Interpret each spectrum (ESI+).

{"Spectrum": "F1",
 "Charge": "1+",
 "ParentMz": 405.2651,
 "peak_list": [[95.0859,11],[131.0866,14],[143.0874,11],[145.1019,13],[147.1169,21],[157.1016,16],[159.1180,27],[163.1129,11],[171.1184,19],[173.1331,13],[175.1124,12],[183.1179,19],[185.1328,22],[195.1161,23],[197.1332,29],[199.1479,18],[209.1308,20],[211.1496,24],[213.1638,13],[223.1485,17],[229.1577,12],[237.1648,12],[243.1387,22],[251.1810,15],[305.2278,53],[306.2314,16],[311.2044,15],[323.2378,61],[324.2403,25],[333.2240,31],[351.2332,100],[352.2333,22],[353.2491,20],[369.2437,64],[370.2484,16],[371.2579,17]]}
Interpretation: Tentative: 3a-7,12-diketo-cholanic-acid (C24H36O5, [M+H]+), CC(CCC(=O)O)C1CCC2C3C(=O)CC4CC(O)CCC4(C)C3CC(=O)C12C, or a close isomer. It comes off at 5.1 min.
Peak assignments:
  369.2437 = C24H33O3+
  351.2332 = C24H31O2+
  323.2378 = C23H31O+
  305.2278 = C23H29+
  243.1387 = C16H19O2+
  211.1496 = C16H19+
  199.1479 = C15H19+
  197.1332 = C15H17+
  185.1328 = C14H17+
  183.1179 = C14H15+
  163.1129 = C11H15O+
  159.1180 = C12H15+
  157.1016 = C12H13+
  147.1169 = C11H15+
  145.1019 = C11H13+

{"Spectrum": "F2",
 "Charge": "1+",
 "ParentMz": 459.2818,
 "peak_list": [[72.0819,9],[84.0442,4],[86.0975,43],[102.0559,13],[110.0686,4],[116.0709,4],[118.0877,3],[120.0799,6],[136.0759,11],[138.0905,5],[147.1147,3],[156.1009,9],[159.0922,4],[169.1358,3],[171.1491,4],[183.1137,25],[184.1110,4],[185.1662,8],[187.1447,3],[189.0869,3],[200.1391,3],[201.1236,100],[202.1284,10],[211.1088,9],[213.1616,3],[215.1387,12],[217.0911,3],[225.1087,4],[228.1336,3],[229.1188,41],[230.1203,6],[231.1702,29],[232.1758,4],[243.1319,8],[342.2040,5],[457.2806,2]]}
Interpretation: Ion C21H39N4O7+, likely [M+H]+ of C21H38N4O7; structure open. It comes off at 3.7 min.
Candidates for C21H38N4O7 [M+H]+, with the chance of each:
  11% CC(C)CC(NC(=O)C(NC(=O)C(N)CCC(=O)O)C(C)C)C(=O)NC(C(=O)O)C(C)C (in silico)
  4% CCC(C)C(NC(=O)C(NC(=O)C(N)CCC(=O)O)C(C)C)C(=O)NC(C(=O)O)C(C)C (in silico)
  85% other
Peak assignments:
  342.2040 = C16H28N3O5+
  231.1702 = C11H23N2O3+
  229.1188 = C10H17N2O4+
  225.1087 = C7H17N2O6+
  215.1387 = C10H19N2O3+
  211.1088 = C10H15N2O3+
  201.1236 = C9H17N2O3+
  185.1662 = C10H21N2O+
  183.1137 = C9H15N2O2+
  136.0759 = C8H10NO+
  116.0709 = C5H10NO2+
  102.0559 = C4H8NO2+
  86.0975 = C5H12N+
  84.0442 = C4H6NO+
  72.0819 = C4H10N+

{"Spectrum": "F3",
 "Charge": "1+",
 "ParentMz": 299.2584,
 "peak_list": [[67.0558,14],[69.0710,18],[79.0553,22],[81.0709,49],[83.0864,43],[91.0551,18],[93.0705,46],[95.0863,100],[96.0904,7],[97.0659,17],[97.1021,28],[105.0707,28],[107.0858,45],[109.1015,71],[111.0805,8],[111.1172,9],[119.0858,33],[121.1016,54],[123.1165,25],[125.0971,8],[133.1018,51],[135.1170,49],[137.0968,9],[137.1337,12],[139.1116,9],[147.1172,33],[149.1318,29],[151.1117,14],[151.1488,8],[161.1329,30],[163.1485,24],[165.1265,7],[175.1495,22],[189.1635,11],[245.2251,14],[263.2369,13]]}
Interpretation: The ion is C18H35O3+. It comes off at 7.0 min.
Peak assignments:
  263.2369 = C18H31O+
  163.1485 = C12H19+
  161.1329 = C12H17+
  151.1488 = C11H19+
  151.1117 = C10H15O+
  147.1172 = C11H15+
  139.1116 = C9H15O+
  137.1337 = C10H17+
  137.0968 = C9H13O+
  135.1170 = C10H15+
  133.1018 = C10H13+
  125.0971 = C8H13O+
  123.1165 = C9H15+
  121.1016 = C9H13+
  119.0858 = C9H11+
  111.1172 = C8H15+
  111.0805 = C7H11O+
  109.1015 = C8H13+
  107.0858 = C8H11+
  105.0707 = C8H9+
  97.1021 = C7H13+
  97.0659 = C6H9O+
  95.0863 = C7H11+
  93.0705 = C7H9+
  91.0551 = C7H7+
  83.0864 = C6H11+
  81.0709 = C6H9+
  79.0553 = C6H7+
  69.0710 = C5H9+

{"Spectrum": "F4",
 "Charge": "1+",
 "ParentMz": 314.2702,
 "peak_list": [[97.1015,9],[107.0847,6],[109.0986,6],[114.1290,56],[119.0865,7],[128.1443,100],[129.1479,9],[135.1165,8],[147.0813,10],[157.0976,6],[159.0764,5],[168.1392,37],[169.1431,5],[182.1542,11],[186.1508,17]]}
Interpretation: The ion is C18H36NO3+. It comes off at 5.2 min.
Peak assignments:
  182.1542 = C11H20NO+
  168.1392 = C10H18NO+
  147.0813 = C10H11O+
  135.1165 = C10H15+
  128.1443 = C8H18N+
  119.0865 = C9H11+
  114.1290 = C7H16N+
  97.1015 = C7H13+

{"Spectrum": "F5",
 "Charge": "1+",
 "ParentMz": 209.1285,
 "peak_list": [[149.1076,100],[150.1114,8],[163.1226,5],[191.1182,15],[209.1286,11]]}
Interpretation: The ion is C11H17N2O2+. It comes off at 3.1 min.
Peak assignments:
  209.1286 = C11H17N2O2+ (precursor)
  191.1182 = C11H15N2O+
  163.1226 = C10H15N2+
  149.1076 = C9H13N2+

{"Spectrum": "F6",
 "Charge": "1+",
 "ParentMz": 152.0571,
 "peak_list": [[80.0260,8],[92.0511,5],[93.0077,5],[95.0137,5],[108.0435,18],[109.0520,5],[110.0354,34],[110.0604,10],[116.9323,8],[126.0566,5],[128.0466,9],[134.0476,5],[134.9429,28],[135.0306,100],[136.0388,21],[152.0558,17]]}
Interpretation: The ion is C5H6N5O+. It comes off at 1.0 min.
Peak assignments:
  152.0558 = C5H6N5O+ (precursor)
  136.0388 = C5H4N4O+•
  135.0306 = C5H3N4O+
  110.0354 = C4H4N3O+
  109.0520 = C4H5N4+
  108.0435 = C4H4N4+•
  93.0077 = C4HN2O+

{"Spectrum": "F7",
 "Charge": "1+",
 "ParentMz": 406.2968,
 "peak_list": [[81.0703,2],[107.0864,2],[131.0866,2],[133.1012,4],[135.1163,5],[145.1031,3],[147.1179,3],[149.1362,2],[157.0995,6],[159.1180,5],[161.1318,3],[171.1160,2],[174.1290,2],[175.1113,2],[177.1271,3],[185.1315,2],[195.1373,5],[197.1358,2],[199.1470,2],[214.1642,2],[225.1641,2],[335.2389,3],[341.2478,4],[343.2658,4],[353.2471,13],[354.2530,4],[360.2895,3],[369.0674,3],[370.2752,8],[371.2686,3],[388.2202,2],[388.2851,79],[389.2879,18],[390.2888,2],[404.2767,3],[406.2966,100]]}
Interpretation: Ion C24H40NO4+, likely [M+H]+ of C24H39NO4; structure open. Likely class: Steroids and steroid derivatives. It comes off at 4.6 min.
Candidates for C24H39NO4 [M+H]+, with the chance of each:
  13% CC(CCC(=O)O)C1CCC2C3C(=NO)CC4CC(O)CCC4(C)C3CCC12C
  10% CC(CCC(=O)O)C1CCC2C3NC(=O)CC4CC(O)CCC4(C)C3CCC12C
  6% CC(CCC(=O)O)C1CCC2C3CCC4CC(O)CCC4(C)C3CC(=O)NC12C
  6% CC(CCC(=O)O)C1CCC2C3C(N)C(=O)C4CC(O)CCC4(C)C3CCC12C (in silico)
  4% CC(CCC(=O)O)C1CCC2C1(C)CCC1C3(C)CCC(O)CC3CC(=O)C12N
  61% other
Peak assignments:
  406.2966 = C24H40NO4+ (precursor)
  388.2851 = C24H38NO3+
  370.2752 = C24H36NO2+
  360.2895 = C23H38NO2+
  353.2471 = C24H33O2+
  343.2658 = C23H35O2+
  341.2478 = C23H33O2+
  177.1271 = C12H17O+
  159.1180 = C12H15+
  147.1179 = C11H15+
  135.1163 = C10H15+
  133.1012 = C10H13+

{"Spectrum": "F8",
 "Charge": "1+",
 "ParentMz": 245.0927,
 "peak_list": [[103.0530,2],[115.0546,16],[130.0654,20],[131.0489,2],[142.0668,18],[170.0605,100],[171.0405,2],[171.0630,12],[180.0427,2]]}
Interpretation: Ion C13H13N2O3+, likely [M+H]+ of C13H12N2O3; structure open. It comes off at 4.1 min.
Candidates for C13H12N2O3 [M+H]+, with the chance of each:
  30% Indolyl-3-acryloylglycine, O=C(O)CNC(=O)C=Cc1c[nH]c2ccccc12
  18% 2-[3-(1H-indol-2-yl)prop-2-enoylamino]acetic acid, O=C(O)CNC(=O)C=Cc1cc2ccccc2[nH]1
  52% other
Peak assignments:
  170.0605 = C11H8NO+
  130.0654 = C9H8N+
  115.0546 = C9H7+

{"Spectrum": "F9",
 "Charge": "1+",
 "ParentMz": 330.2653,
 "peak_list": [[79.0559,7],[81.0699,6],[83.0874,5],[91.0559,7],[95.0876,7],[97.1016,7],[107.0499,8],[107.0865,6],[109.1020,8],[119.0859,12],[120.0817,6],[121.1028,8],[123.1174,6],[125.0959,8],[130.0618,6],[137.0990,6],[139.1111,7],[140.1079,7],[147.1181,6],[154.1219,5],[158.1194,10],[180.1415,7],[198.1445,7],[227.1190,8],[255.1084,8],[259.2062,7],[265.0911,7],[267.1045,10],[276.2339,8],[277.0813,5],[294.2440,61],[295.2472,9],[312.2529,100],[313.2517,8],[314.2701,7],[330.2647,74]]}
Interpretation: The ion is C18H36NO4+. It comes off at 4.4 min.
Candidates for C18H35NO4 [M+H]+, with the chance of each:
  5% CC1NC(CCCCCCCCCC(O)CC(=O)O)CCC1O
  95% other
Peak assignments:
  330.2647 = C18H36NO4+ (precursor)
  312.2529 = C18H34NO3+
  294.2440 = C18H32NO2+
  276.2339 = C18H30NO+
  259.2062 = C18H27O+
  147.1181 = C11H15+
  140.1079 = C8H14NO+
  125.0959 = C8H13O+
  123.1174 = C9H15+
  120.0817 = C8H10N+
  119.0859 = C9H11+
  109.1020 = C8H13+
  107.0865 = C8H11+
  107.0499 = C7H7O+
  97.1016 = C7H13+
  81.0699 = C6H9+

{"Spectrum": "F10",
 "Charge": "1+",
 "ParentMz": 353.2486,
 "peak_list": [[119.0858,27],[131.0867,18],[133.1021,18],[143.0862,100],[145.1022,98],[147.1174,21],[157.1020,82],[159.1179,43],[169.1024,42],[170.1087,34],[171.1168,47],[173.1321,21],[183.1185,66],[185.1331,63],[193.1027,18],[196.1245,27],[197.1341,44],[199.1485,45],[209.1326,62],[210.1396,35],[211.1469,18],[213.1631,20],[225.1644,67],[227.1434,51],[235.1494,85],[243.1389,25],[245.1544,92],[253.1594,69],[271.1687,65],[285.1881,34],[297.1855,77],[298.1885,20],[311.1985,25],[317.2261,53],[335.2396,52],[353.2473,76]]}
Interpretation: The ion is C24H33O2+. Likely class: Steroids and steroid derivatives. Possibly formed in the source. It comes off at 5.4 min.
Peak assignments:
  353.2473 = C24H33O2+ (precursor)
  335.2396 = C24H31O+
  317.2261 = C24H29+
  297.1855 = C20H25O2+
  253.1594 = C18H21O+
  245.1544 = C16H21O2+
  243.1389 = C16H19O2+
  235.1494 = C18H19+
  227.1434 = C16H19O+
  225.1644 = C17H21+
  209.1326 = C16H17+
  199.1485 = C15H19+
  197.1341 = C15H17+
  196.1245 = C15H16+•
  193.1027 = C15H13+
  185.1331 = C14H17+
  173.1321 = C13H17+
  171.1168 = C13H15+
  170.1087 = C13H14+•
  169.1024 = C13H13+
  159.1179 = C12H15+
  157.1020 = C12H13+
  147.1174 = C11H15+
  145.1022 = C11H13+
  143.0862 = C11H11+
  133.1021 = C10H13+
  131.0867 = C10H11+
  119.0858 = C9H11+

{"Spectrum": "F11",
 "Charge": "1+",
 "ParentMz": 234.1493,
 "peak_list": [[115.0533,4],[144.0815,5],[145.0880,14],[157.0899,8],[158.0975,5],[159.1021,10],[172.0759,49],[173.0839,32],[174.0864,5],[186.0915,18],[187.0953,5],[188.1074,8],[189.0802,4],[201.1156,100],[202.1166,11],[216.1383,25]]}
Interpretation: The ion is C14H20NO2+. Likely class: Indoles and derivatives. It comes off at 4.2 min.
Peak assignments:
  216.1383 = C14H18NO+
  201.1156 = C13H15NO+•
  188.1074 = C12H14NO+
  186.0915 = C12H12NO+
  173.0839 = C11H11NO+•
  172.0759 = C11H10NO+
  158.0975 = C11H12N+
  144.0815 = C10H10N+

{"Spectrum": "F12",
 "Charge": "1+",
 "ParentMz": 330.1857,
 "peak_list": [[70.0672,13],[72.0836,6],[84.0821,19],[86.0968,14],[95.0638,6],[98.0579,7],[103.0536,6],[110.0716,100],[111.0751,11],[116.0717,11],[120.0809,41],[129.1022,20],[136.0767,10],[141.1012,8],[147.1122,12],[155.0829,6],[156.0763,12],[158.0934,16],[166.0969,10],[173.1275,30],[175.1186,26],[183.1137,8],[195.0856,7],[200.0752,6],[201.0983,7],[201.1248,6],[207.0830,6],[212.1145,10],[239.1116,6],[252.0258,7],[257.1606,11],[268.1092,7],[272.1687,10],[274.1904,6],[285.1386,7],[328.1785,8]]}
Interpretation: The ion is C15H28N3O3S+. Another ion of the same compound would help confirm this. It comes off at 3.1 min.
Peak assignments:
  272.1687 = C14H26NO2S+
  239.1116 = C13H19O2S+
  201.1248 = C9H17N2O3+
  200.0752 = C9H14NO2S+
  183.1137 = C9H15N2O2+
  158.0934 = C6H12N3O2+
  156.0763 = C6H10N3O2+
  155.0829 = C7H11N2O2+
  136.0767 = C8H10NO+
  129.1022 = C6H13N2O+
  120.0809 = C8H10N+
  116.0717 = C5H10NO2+
  110.0716 = C5H8N3+
  103.0536 = C8H7+
  86.0968 = C5H12N+

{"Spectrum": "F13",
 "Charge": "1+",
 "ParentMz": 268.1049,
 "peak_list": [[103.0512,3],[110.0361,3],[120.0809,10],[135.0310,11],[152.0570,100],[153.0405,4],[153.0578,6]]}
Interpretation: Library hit: 2'-Deoxyguanosine; C10H13N5O4; [M+H]+; N=c1nc(O)c2ncn(C3CC(O)C(CO)O3)c2[nH]1. It comes off at 1.5 min.
Peak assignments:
  153.0405 = C5H5N4O2+
  152.0570 = C5H6N5O+ (*n1cnc2c(O)nc(=N)[nH]c21)
  135.0310 = C5H3N4O+
  110.0361 = C4H4N3O+

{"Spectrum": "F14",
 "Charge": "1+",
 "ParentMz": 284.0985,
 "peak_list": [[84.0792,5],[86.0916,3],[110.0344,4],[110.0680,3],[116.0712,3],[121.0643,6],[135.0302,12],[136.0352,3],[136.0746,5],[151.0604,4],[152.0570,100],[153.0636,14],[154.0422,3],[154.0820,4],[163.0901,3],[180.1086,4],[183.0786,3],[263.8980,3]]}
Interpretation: Ion C10H14N5O5+, likely [M+H]+ of C10H13N5O5; structure open. It comes off at 0.7 min.
Candidates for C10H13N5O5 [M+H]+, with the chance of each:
  41% Guanosine, Nc1nc2c(ncn2C2OC(CO)C(O)C2O)c(=O)[nH]1
  59% other
Peak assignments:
  152.0570 = C5H6N5O+
  151.0604 = C5H11O5+

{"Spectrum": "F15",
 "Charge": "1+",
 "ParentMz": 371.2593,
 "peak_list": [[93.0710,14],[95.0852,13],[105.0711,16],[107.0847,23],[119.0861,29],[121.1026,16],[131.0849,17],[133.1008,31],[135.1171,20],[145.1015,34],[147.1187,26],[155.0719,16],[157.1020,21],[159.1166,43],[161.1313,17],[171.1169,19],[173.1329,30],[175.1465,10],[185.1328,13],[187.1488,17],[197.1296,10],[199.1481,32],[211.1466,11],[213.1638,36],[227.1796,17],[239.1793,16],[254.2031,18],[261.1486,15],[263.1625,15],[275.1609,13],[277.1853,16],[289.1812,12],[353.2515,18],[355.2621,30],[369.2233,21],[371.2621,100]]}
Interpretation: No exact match. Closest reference: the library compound, CC(CC(O)C(=O)O)C1CCC2C3C(O)CC4CC(O)CCC4(C)C3CCC12C ([M+H-2H2O]+ 373.2737), shifted by -2.0157 (-H2). Ion formula C24H35O3+. The link is tentative. It comes off at 5.0 min.
Peak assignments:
  371.2621 = C24H35O3+ (precursor)
  289.1812 = C18H25O3+
  261.1486 = C16H21O3+
  254.2031 = C19H26+•
  227.1796 = C17H23+
  213.1638 = C16H21+
  199.1481 = C15H19+
  187.1488 = C14H19+
  185.1328 = C14H17+
  173.1329 = C13H17+
  171.1169 = C13H15+
  159.1166 = C12H15+
  157.1020 = C12H13+
  145.1015 = C11H13+
  135.1171 = C10H15+
  133.1008 = C10H13+
  121.1026 = C9H13+
  119.0861 = C9H11+
  105.0711 = C8H9+
  95.0852 = C7H11+
  93.0710 = C7H9+

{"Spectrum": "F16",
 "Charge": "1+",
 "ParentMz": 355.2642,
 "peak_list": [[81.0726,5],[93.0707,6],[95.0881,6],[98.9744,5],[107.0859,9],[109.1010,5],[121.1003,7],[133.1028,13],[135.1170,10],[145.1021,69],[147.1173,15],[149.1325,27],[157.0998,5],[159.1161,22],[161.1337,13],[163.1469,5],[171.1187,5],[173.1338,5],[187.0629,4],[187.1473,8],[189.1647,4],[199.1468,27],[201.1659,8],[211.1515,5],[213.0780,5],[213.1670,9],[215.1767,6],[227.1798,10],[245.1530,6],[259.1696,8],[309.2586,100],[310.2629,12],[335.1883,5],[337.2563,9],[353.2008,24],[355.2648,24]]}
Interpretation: The ion is C24H35O2+. Likely class: Steroids and steroid derivatives. Possibly formed in the source. It comes off at 6.1 min.
Peak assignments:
  355.2648 = C24H35O2+ (precursor)
  309.2586 = C23H33+
  259.1696 = C17H23O2+
  227.1798 = C17H23+
  189.1647 = C14H21+
  173.1338 = C13H17+
  161.1337 = C12H17+
  149.1325 = C11H17+
  147.1173 = C11H15+
  145.1021 = C11H13+
  135.1170 = C10H15+
  109.1010 = C8H13+
  107.0859 = C8H11+
  93.0707 = C7H9+

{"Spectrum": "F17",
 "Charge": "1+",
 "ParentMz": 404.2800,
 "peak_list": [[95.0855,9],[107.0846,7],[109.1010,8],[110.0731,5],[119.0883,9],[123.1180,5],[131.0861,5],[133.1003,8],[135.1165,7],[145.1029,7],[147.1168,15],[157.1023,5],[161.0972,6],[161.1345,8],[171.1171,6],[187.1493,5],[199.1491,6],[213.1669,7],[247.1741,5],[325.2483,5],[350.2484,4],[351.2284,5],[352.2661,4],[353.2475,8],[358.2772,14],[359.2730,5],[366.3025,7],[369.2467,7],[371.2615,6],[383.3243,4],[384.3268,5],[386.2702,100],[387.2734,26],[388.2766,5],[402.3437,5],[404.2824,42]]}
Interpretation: The ion is C24H38NO4+. It comes off at 5.0 min.
Peak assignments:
  404.2824 = C24H38NO4+ (precursor)
  386.2702 = C24H36NO3+
  350.2484 = C24H32NO+
  199.1491 = C15H19+
  187.1493 = C14H19+
  171.1171 = C13H15+
  161.0972 = C11H13O+
  157.1023 = C12H13+
  147.1168 = C11H15+
  135.1165 = C10H15+
  131.0861 = C10H11+
  123.1180 = C9H15+
  109.1010 = C8H13+
  95.0855 = C7H11+

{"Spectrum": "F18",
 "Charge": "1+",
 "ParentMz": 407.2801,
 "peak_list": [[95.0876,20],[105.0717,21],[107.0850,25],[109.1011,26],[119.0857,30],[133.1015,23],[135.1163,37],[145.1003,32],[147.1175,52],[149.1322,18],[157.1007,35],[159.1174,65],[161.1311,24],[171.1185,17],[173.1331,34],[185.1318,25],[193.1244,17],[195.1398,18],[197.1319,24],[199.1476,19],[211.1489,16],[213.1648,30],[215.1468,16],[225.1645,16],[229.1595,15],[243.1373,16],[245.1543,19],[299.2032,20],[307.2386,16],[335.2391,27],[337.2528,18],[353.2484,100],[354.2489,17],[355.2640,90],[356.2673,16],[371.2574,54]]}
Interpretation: The ion is C24H39O5+. It comes off at 5.5 min.
Peak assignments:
  371.2574 = C24H35O3+
  353.2484 = C24H33O2+
  335.2391 = C24H31O+
  245.1543 = C16H21O2+
  229.1595 = C16H21O+
  213.1648 = C16H21+
  211.1489 = C16H19+
  173.1331 = C13H17+
  159.1174 = C12H15+
  157.1007 = C12H13+
  149.1322 = C11H17+
  147.1175 = C11H15+
  135.1163 = C10H15+
  133.1015 = C10H13+
  119.0857 = C9H11+
  109.1011 = C8H13+
  107.0850 = C8H11+

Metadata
Source: Mus musculus
Acquired on: maXis
Preparation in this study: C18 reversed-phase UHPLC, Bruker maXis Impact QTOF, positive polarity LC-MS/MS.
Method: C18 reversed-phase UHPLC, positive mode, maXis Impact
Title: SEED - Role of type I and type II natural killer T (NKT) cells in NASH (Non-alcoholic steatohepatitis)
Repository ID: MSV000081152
